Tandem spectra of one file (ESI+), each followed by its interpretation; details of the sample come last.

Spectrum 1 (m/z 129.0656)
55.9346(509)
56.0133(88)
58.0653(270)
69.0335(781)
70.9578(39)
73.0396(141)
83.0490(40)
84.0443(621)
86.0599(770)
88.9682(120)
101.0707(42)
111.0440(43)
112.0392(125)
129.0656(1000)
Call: Level 3: C5H8N2O2 | [M+H]+ | 5,6-dihydro thymine or isomer | CC1CNC(=O)NC1=O. Retention 358 s.
Fragment ions: 56.0133 C2H2NO+ loss of C3H7NO | 58.0653 C3H8N+ loss of C2HNO2 | 69.0335 C4H5O+ loss of CH4N2O | 73.0396 C2H5N2O+ loss of C3H4O | 84.0443 C4H6NO+ loss of CH3NO | 86.0599 C4H8NO+ loss of HNCO | 101.0707 C4H9N2O+ loss of CO | 112.0392 C5H6NO2+ loss of NH3 | 129.0656 C5H9N2O2+ (precursor)

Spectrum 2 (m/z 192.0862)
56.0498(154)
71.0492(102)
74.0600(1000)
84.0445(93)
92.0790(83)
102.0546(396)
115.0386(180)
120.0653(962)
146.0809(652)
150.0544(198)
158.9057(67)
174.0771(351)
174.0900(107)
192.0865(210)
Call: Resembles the [M+H]+ spectrum of 2 -(Butylamido)-4-hydroxybutanoic acid (CCCC(=O)NC(CCO)C(=O)O, m/z 190.1074); the precursor differs by +O -CH2. (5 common, 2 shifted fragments) Likely C7H13NO5, observed as [M+H]+. Treat the relationship as a lead only. Retention 336 s.
Fragment ions: 56.0498 C3H6N+ | 71.0492 C4H7O+ | 74.0600 C3H8NO+ | 84.0445 C4H6NO+ | 102.0546 C4H8NO2+ loss of C3H6O3 | 120.0653 C4H10NO3+ loss of C3H4O2 | 146.0809 C6H12NO3+ loss of CH2O2 | 192.0865 C7H14NO5+ (precursor)

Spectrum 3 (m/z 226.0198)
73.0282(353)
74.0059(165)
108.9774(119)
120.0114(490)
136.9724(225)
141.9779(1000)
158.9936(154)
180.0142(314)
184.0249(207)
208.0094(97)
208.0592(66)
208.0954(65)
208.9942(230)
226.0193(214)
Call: Likely formula C6H11NO4S2 ([M+H]+, ion C6H12NO4S2+). (p = 0.99). Retention 391 s.
Possible structures for C6H11NO4S2 [M+H]+ (probability): 2-amino-3-(2-formyloxyethyldisulfanyl)propanoic acid, NC(CSSCCOC=O)C(=O)O, p=20% | 2-amino-3-(2-carboxyethyldisulfanyl)propanoic acid, NC(CSSCCC(=O)O)C(=O)O (in silico), p=18% | 2-amino-3-(1-carboxyethyldisulfanyl)propanoic acid, CC(SSCC(N)C(=O)O)C(=O)O, p=5% | something else, p=57%
Fragment ions: 73.0282 C3H5O2+ | 74.0059 C2H4NS+ | 108.9774 C2H5OS2+ | 120.0114 C3H6NO2S+ | 136.9724 C3H5O2S2+ loss of C3H7NO2 | 141.9779 C5H4NS2+ loss of CH8O4 | 180.0142 C5H10NO2S2+ loss of CH2O2 | 208.0094 C6H10NO3S2+ loss of H2O | 208.9942 C6H9O4S2+ loss of NH3 | 226.0193 C6H12NO4S2+ (precursor)

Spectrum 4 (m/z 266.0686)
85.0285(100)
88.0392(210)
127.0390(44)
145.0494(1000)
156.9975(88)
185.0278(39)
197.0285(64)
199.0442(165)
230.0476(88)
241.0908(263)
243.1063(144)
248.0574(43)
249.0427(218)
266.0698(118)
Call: Likely formula C9H15NO6S ([M+H]+, ion C9H16NO6S+). (p = 0.98). Retention 382 s.
Possible structures for C9H15NO6S [M+H]+ (probability): NC(CSC(CCC(=O)O)CC(=O)O)C(=O)O (in silico), p=12% | NC(CSCC(CCC(=O)O)C(=O)O)C(=O)O (in silico), p=3% | something else, p=85%
Fragment ions: 85.0285 C4H5O2+ | 88.0392 C3H6NO2+ | 127.0390 C6H7O3+ | 145.0494 C6H9O4+ | 230.0476 C9H12NO4S+ loss of 2 H2O | 248.0574 C9H14NO5S+ loss of H2O | 249.0427 C9H13O6S+ loss of NH3 | 266.0698 C9H16NO6S+ (precursor)

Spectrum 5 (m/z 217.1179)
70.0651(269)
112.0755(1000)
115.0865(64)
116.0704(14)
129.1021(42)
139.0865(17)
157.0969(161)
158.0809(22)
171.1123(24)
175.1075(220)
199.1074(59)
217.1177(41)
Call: 2,5-Bis(acetylamino)pentanoic acid, C9H16N2O4, [M+H]+, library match (level 2). SMILES CC(=O)NCCCC(NC(C)=O)C(=O)O. Retention 424 s.
Fragment ions: 70.0651 C4H8N+ | 112.0755 C6H10NO+ | 115.0865 C5H11N2O+ | 116.0704 C5H10NO2+ | 129.1021 C6H13N2O+ loss of C3H4O3 | 139.0865 C7H11N2O+ loss of C2H6O3 | 157.0969 C7H13N2O2+ loss of C2H4O2 | 158.0809 C7H12NO3+ loss of C2H5NO | 171.1123 C8H15N2O2+ loss of CH2O2 | 175.1075 C7H15N2O3+ loss of C2H2O | 199.1074 C9H15N2O3+ loss of H2O | 217.1177 C9H17N2O4+ (precursor)

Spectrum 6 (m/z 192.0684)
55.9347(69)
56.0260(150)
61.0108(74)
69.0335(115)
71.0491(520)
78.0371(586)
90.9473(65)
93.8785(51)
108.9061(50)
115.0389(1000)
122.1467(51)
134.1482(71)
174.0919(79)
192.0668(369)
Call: Likely formula C7H13NO3S ([M+H]+, ion C7H14NO3S+). (p = 0.74). Retention 313 s.
Fragment ions: 61.0108 C2H5S+ | 69.0335 C4H5O+ | 71.0491 C4H7O+ | 78.0371 C2H8NS+ | 115.0389 C5H7O3+ loss of C2H7NS | 192.0668 C7H14NO3S+ (precursor)

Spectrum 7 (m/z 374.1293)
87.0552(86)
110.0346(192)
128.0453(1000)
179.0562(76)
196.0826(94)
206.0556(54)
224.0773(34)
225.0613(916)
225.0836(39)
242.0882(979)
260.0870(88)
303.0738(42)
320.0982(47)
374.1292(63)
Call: Likely formula C13H19N5O8 ([M+H]+, ion C13H20N5O8+). (p = 0.98). Retention 329 s.
Possible structures for C13H19N5O8 [M+H]+ (probability): NC(=O)CC(NC(=O)c1ncn(C2OC(CO)C(O)C2O)c1N)C(=O)O (in silico), p=20% | Nc1c(C(=O)NC(=O)CC(N)C(=O)O)ncn1C1OC(CO)C(O)C1O (in silico), p=3% | something else, p=77%
Fragment ions: 87.0552 C3H7N2O+ | 110.0346 C4H4N3O+ | 128.0453 C4H6N3O2+ | 179.0562 C7H7N4O2+ | 196.0826 C7H10N5O2+ | 206.0556 C9H8N3O3+ | 225.0613 C8H9N4O4+ | 242.0882 C8H12N5O4+ | 260.0870 C9H14N3O6+ | 320.0982 C13H14N5O5+ loss of 3 H2O | 374.1292 C13H20N5O8+ (precursor)

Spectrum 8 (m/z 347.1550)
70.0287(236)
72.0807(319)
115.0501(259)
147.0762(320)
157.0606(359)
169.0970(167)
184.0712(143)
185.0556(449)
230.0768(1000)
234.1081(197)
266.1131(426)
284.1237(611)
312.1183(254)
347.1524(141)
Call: Likely formula C13H22N4O7 ([M+H]+, ion C13H23N4O7+). (p = 0.98). Retention 423 s.
Fragment ions: 70.0287 C3H4NO+ | 72.0807 C4H10N+ | 115.0501 C4H7N2O2+ | 147.0762 C5H11N2O3+ | 157.0606 C6H9N2O3+ | 169.0970 C8H13N2O2+ | 184.0712 C7H10N3O3+ | 185.0556 C7H9N2O4+ | 230.0768 C8H12N3O5+ | 234.1081 C8H16N3O5+ | 266.1131 C12H16N3O4+ loss of CH7NO3 | 284.1237 C12H18N3O5+ loss of CH5NO2 | 312.1183 C13H18N3O6+ loss of H2O + NH3 | 347.1524 C13H23N4O7+ (precursor)

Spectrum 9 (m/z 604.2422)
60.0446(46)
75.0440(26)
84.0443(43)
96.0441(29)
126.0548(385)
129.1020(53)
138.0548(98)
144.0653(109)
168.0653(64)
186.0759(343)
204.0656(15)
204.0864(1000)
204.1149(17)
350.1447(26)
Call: The ion is C23H42NO17+. (p = 0.99). Retention 421 s.
Fragment ions: 60.0446 C2H6NO+ | 84.0443 C4H6NO+ | 126.0548 C6H8NO2+ | 138.0548 C7H8NO2+ | 144.0653 C6H10NO3+ | 168.0653 C8H10NO3+ | 186.0759 C8H12NO4+ | 204.0864 C8H14NO5+

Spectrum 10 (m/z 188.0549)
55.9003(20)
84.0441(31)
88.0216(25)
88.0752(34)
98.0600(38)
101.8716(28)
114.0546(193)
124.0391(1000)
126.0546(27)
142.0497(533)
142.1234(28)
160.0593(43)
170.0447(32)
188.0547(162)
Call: Likely formula C7H9NO5 ([M+H]+, ion C7H10NO5+). (p = 0.71). Retention 340 s.
Fragment ions: 114.0546 C5H8NO2+ loss of C2H2O3 | 124.0391 C6H6NO2+ loss of CH2O2 + H2O | 142.0497 C6H8NO3+ loss of CH2O2 | 160.0593 C6H10NO4+ loss of CO | 188.0547 C7H10NO5+ (precursor)

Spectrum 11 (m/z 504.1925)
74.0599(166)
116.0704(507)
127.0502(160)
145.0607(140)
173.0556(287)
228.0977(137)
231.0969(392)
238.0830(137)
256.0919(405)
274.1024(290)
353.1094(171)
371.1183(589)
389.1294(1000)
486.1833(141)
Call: Likely formula C19H29N5O11 ([M+H]+, ion C19H30N5O11+). (p = 1.00). Retention 426 s.
Possible structures for C19H29N5O11 [M+H]+ (probability): CC(O)C(NC(=O)CNC(=O)C(N)CC(=O)O)C(=O)NC(CC(=O)O)C(=O)N1CCCC1C(=O)O (in silico), p=10% | something else, p=90%
Fragment ions: 74.0599 C3H8NO+ | 116.0704 C5H10NO2+ | 127.0502 C5H7N2O2+ | 145.0607 C5H9N2O3+ | 173.0556 C6H9N2O4+ | 228.0977 C9H14N3O4+ | 231.0969 C9H15N2O5+ | 238.0830 C12H14O5+• | 256.0919 C10H14N3O5+ | 274.1024 C10H16N3O6+ | 353.1094 C14H17N4O7+ | 371.1183 C14H19N4O8+ | 389.1294 C14H21N4O9+ | 486.1833 C19H28N5O10+ loss of H2O

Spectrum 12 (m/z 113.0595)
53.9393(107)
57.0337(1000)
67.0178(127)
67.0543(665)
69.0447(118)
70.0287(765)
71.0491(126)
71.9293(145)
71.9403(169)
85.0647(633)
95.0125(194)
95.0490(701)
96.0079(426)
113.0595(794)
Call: The ion is C6H9O2+. (p = 0.99). Retention 386 s.
Fragment ions: 57.0337 C3H5O+ loss of C3H4O | 67.0178 C4H3O+ loss of C2H6O | 67.0543 C5H7+ loss of CH2O2 | 71.0491 C4H7O+ loss of C2H2O | 85.0647 C5H9O+ loss of CO | 95.0490 C6H7O+ loss of H2O | 113.0595 C6H9O2+ (precursor)

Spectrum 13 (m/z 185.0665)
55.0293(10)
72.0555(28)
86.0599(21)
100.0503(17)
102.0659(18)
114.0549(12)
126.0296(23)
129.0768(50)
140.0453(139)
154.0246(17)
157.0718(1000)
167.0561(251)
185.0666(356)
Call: The ion is C6H9N4O3+. (p = 1.00). Retention 324 s.
Fragment ions: 129.0768 C4H9N4O+ loss of C2O2 | 140.0453 C5H6N3O2+ loss of CH3NO | 157.0718 C5H9N4O2+ loss of CO | 167.0561 C6H7N4O2+ loss of H2O | 185.0666 C6H9N4O3+ (precursor)

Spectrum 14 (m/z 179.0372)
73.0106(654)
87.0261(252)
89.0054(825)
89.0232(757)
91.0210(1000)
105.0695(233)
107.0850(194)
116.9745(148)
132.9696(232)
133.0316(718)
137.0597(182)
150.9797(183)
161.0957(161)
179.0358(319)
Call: Likely formula C6H10O4S ([M+H]+, ion C6H11O4S+). (p = 0.95). Retention 397 s.
Possible structures for C6H10O4S [M+H]+ (probability): Thiobispropanoic acid, O=C(O)CCSCCC(=O)O, p=39% | something else, p=61%
Fragment ions: 73.0106 C3H5S+ | 87.0261 C4H7S+ loss of C2H4O4 | 89.0054 C3H5OS+ loss of C3H6O3 | 89.0232 C3H5O3+ loss of C3H6OS | 91.0210 C3H7OS+ loss of C3H4O3 | 133.0316 C5H9O2S+ loss of CH2O2 | 179.0358 C6H11O4S+ (precursor)

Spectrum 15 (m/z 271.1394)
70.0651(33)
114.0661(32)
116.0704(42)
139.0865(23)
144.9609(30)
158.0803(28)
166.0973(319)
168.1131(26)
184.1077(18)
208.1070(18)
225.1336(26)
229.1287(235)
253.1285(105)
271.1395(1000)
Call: Likely formula C11H18N4O4 ([M+H]+, ion C11H19N4O4+). (p = 0.96). Retention 361 s.
Possible structures for C11H18N4O4 [M+H]+ (probability): CC(=O)NC(CCCN=C1NC(=O)C(C)N1)C(=O)O (in silico), p=20% | something else, p=80%
Fragment ions: 70.0651 C4H8N+ | 114.0661 C4H8N3O+ | 116.0704 C5H10NO2+ | 139.0865 C7H11N2O+ | 158.0803 C7H12NO3+ | 166.0973 C8H12N3O+ | 168.1131 C8H14N3O+ | 184.1077 C8H14N3O2+ loss of C3H5NO2 | 208.1070 C10H14N3O2+ loss of CH5NO2 | 225.1336 C10H17N4O2+ loss of CH2O2 | 229.1287 C9H17N4O3+ loss of C2H2O | 253.1285 C11H17N4O3+ loss of H2O | 271.1395 C11H19N4O4+ (precursor)

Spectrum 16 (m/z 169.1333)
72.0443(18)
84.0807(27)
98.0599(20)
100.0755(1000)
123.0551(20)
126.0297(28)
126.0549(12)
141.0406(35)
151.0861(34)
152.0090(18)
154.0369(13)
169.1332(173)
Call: The ion is C9H17N2O+. (p = 0.99). Retention 422 s.
Fragment ions: 100.0755 C5H10NO+ loss of C4H7N | 169.1332 C9H17N2O+ (precursor)

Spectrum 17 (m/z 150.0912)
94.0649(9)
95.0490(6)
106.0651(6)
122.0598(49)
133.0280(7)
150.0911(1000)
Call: Likely formula C9H11NO ([M+H]+, ion C9H12NO+). (p = 0.90). Retention 424 s.
Fragment ions: 94.0649 C6H8N+ loss of C3H4O | 95.0490 C6H7O+ loss of C3H5N | 106.0651 C7H8N+ loss of C2H4O | 122.0598 C7H8NO+ loss of C2H4 | 150.0911 C9H12NO+ (precursor)

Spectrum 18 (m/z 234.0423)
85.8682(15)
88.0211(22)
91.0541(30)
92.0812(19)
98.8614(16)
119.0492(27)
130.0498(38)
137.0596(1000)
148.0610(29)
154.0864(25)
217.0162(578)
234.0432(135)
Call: The ion is C8H12NO5S+. (p = 1.00). Retention 332 s.
Fragment ions: 137.0596 C8H9O2+ loss of H3NO3S | 217.0162 C8H9O5S+ loss of NH3 | 234.0432 C8H12NO5S+ (precursor)

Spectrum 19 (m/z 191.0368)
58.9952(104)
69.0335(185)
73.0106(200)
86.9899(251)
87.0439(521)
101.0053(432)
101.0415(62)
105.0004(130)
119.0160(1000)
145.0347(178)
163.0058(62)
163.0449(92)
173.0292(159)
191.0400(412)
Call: The ion is C7H11O4S+. (p = 0.97). Retention 326 s.
Fragment ions: 58.9952 C2H3S+ | 69.0335 C4H5O+ | 73.0106 C3H5S+ | 86.9899 C3H3OS+ | 87.0439 C4H7O2+ | 101.0053 C4H5OS+ loss of C3H6O3 | 101.0415 C5H9S+ loss of C2H2O4 | 105.0004 C3H5O2S+ loss of C4H6O2 | 119.0160 C4H7O2S+ loss of C3H4O2 | 163.0058 C5H7O4S+ loss of C2H4

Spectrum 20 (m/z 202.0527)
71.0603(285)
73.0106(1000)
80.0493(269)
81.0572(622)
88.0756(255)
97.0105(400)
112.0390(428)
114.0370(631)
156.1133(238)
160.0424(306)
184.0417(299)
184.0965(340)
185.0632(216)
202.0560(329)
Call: Likely formula C8H11NO3S ([M+H]+, ion C8H12NO3S+). (p = 0.83). Retention 428 s.
Possible structures for C8H11NO3S [M+H]+ (probability): penicillanic acid, CC1(C)SC2CC(=O)N2C1C(=O)O, p=14% | COC(=O)C1C(C)SC2CC(=O)N21, p=4% | something else, p=82%
Fragment ions: 73.0106 C3H5S+ | 80.0493 C5H6N+ | 88.0756 C4H10NO+ | 97.0105 C5H5S+ | 112.0390 C5H6NO2+ loss of C3H6OS | 114.0370 C5H8NS+ loss of C3H4O3 | 160.0424 C6H10NO2S+ loss of C2H2O | 184.0417 C8H10NO2S+ loss of H2O

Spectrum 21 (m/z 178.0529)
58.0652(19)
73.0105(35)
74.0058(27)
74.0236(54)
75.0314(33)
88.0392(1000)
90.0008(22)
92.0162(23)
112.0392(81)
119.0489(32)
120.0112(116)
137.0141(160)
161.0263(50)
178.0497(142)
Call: 2-amino-3-prop-2-enylsulfinylpropanoic acid, C6H11NO3S, [M+H]+, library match (level 2). SMILES C=CCS(=O)CC(N)C(=O)O. Retention 428 s.
Fragment ions: 73.0105 C3H5S+ | 74.0058 C2H4NS+ | 74.0236 C2H4NO2+ | 88.0392 C3H6NO2+ loss of C3H6OS | 90.0008 C2H4NOS+ loss of C4H8O2 | 92.0162 C2H6NOS+ loss of C4H6O2 | 120.0112 C3H6NO2S+ loss of C3H6O | 161.0263 C6H9O3S+ loss of NH3

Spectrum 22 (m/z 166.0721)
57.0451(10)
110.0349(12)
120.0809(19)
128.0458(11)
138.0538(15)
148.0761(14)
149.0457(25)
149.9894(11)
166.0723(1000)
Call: Likely formula C6H7N5O ([M+H]+, ion C6H8N5O+). (p = 0.99). Retention 348 s.
Possible structures for C6H7N5O [M+H]+ (probability): 1-Methylguanine, Cn1c(N)nc2nc[nH]c2c1=O, p=38% | O6-MeG, COc1nc(N)nc2nc[nH]c12, p=5% | 2-(methylamino)-1,7-dihydropurin-6-one, CNc1nc2nc[nH]c2c(=O)[nH]1, p=5% | something else, p=52%
Fragment ions: 57.0451 C2H5N2+ | 110.0349 C4H4N3O+ loss of C2H4N2 | 138.0538 C5H6N4O+• | 149.0457 C6H5N4O+ loss of NH3 | 166.0723 C6H8N5O+ (precursor)

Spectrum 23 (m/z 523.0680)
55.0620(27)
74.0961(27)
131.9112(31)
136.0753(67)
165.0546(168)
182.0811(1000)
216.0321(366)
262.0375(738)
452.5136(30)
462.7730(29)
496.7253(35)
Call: The ion is C18H23N2O12S2+. (p = 0.99). Retention 324 s.
Fragment ions: 136.0753 C8H10NO+ | 165.0546 C9H9O3+ | 182.0811 C9H12NO3+ | 216.0321 C8H10NO4S+ | 262.0375 C9H12NO6S+

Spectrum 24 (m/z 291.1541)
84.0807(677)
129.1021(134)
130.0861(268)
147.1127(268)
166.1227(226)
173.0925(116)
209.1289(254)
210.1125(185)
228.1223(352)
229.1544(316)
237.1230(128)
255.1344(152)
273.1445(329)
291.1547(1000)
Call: Likely formula C12H22N2O6 ([M+H]+, ion C12H23N2O6+). Class: Carboxylic acids and derivatives. (p = 1.00). Retention 345 s.
Possible structures for C12H22N2O6 [M+H]+ (probability): CC(O)(CC(=O)O)CC(=O)NCCCCC(N)C(=O)O (in silico), p=16% | CC(O)(CC(=O)O)CC(=O)NC(CCCCN)C(=O)O, p=10% | something else, p=74%
Fragment ions: 84.0807 C5H10N+ | 129.1021 C6H13N2O+ | 130.0861 C6H12NO2+ | 147.1127 C6H15N2O2+ | 166.1227 C10H16NO+ | 173.0925 C7H13N2O3+ | 209.1289 C11H17N2O2+ loss of CH6O4 | 210.1125 C11H16NO3+ loss of CH7NO3 | 228.1223 C11H18NO4+ loss of CH5NO2 | 229.1544 C11H21N2O3+ loss of CH2O3 | 237.1230 C12H17N2O3+ loss of 3 H2O | 255.1344 C12H19N2O4+ loss of 2 H2O | 273.1445 C12H21N2O5+ loss of H2O | 291.1547 C12H23N2O6+ (precursor)

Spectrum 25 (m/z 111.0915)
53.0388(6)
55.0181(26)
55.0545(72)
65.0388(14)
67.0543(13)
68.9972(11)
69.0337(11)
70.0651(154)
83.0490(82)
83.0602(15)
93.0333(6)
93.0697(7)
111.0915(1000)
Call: The ion is C6H11N2+. (p = 1.00). Retention 427 s.
Fragment ions: 53.0388 C4H5+ loss of C2H6N2 | 55.0545 C4H7+ loss of C2H4N2 | 65.0388 C5H5+ loss of CH6N2 | 67.0543 C5H7+ loss of CH4N2 | 70.0651 C4H8N+ loss of C2H3N | 83.0602 C4H7N2+ loss of C2H4 | 111.0915 C6H11N2+ (precursor)

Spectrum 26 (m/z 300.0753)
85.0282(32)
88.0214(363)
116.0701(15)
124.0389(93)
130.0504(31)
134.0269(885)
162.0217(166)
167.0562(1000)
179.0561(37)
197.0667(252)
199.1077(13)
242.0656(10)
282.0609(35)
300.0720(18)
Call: Best ion formula, uncertain: C10H14N5O4S+. (p = 0.54). Retention 425 s.
Fragment ions: 88.0214 C3H6NS+ | 124.0389 C6H6NO2+ | 134.0269 C4H8NO2S+ | 162.0217 C5H8NO3S+ | 167.0562 C6H7N4O2+ | 197.0667 C7H9N4O3+

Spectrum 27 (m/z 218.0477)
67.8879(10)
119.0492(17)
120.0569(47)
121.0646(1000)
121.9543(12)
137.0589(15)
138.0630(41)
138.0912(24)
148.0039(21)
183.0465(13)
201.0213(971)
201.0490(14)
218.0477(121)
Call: The ion is C8H12NO4S+. (p = 0.99). Retention 366 s.
Fragment ions: 121.0646 C8H9O+ loss of H3NO3S | 201.0213 C8H9O4S+ loss of NH3 | 218.0477 C8H12NO4S+ (precursor)

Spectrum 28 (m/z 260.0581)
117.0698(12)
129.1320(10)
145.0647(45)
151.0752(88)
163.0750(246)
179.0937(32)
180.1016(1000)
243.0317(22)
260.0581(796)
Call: Likely formula C10H13NO5S ([M+H]+, ion C10H14NO5S+). (p = 0.99). Retention 405 s.
Possible structures for C10H13NO5S [M+H]+ (probability): CC1NCCc2cc(OS(=O)(=O)O)c(O)cc21 (in silico), p=9% | CC1NCCc2cc(O)c(OS(=O)(=O)O)cc21 (in silico), p=7% | something else, p=84%
Fragment ions: 151.0752 C9H11O2+ | 163.0750 C10H11O2+ loss of H3NO3S | 180.1016 C10H14NO2+ loss of SO3 | 260.0581 C10H14NO5S+ (precursor)

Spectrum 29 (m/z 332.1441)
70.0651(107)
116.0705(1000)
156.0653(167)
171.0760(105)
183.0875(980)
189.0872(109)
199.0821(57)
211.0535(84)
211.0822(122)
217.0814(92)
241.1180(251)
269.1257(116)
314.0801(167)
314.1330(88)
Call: Likely formula C13H21N3O7 ([M+H]+, ion C13H22N3O7+). (p = 0.98). Retention 424 s.
Fragment ions: 70.0651 C4H8N+ | 116.0705 C5H10NO2+ | 156.0653 C7H10NO3+ | 171.0760 C7H11N2O3+ | 189.0872 C7H13N2O4+ | 217.0814 C8H13N2O5+ | 241.1180 C11H17N2O4+ loss of C2H5NO3

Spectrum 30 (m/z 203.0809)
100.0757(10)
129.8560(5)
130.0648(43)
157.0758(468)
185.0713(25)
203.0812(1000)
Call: The ion is C11H11N2O2+. (p = 1.00). Retention 392 s.
Fragment ions: 130.0648 C9H8N+ loss of C2H3NO2 | 157.0758 C10H9N2+ loss of CH2O2 | 185.0713 C11H9N2O+ loss of H2O | 203.0812 C11H11N2O2+ (precursor)

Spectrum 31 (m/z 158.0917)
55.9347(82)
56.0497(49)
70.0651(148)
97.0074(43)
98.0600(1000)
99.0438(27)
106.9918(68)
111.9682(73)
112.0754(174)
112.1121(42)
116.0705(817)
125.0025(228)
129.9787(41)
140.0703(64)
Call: The ion is C6H12N3O2+. (p = 0.99). Retention 327 s.
Fragment ions: 56.0497 C3H6N+ | 70.0651 C4H8N+ loss of C2H4N2O2 | 98.0600 C5H8NO+ loss of CH4N2O | 116.0705 C5H10NO2+ loss of CH2N2

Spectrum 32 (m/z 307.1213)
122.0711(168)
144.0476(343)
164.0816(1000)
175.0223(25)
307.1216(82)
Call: Likely formula C14H19N4O2S ([M]+, ion C14H19N4O2S+). (p = 0.98). Retention 427 s.
Possible structures for C14H19N4O2S [M]+ (probability): CC(=O)Nc1nc(C)ncc1C[n+]1csc(CCO)c1C (in silico), p=20% | CC(=O)OCCc1sc[n+](Cc2cnc(C)nc2N)c1C, p=9% | CC(=O)Nc1ccc(C[n+]2csc(CCO)c2C)c(N)n1, p=3% | something else, p=68%
Fragment ions: 122.0711 C6H8N3+ | 144.0476 C6H10NOS+ | 164.0816 C8H10N3O+ | 307.1216 C14H19N4O2S+ (precursor)

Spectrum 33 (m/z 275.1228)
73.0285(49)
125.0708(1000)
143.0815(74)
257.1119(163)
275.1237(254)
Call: Likely formula C11H18N2O6 ([M+H]+, ion C11H19N2O6+). (p = 0.98). Retention 328 s.
Fragment ions: 73.0285 C3H5O2+ | 125.0708 C6H9N2O+ | 143.0815 C6H11N2O2+ | 257.1119 C11H17N2O5+ loss of H2O | 275.1237 C11H19N2O6+ (precursor)

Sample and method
Organism or sample type: Homo sapiens
Preparation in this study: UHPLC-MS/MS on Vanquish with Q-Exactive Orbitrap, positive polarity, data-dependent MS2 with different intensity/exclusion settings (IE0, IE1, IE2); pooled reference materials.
Treatment: nonsmokers
Method: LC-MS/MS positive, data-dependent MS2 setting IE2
Material: urine
Project: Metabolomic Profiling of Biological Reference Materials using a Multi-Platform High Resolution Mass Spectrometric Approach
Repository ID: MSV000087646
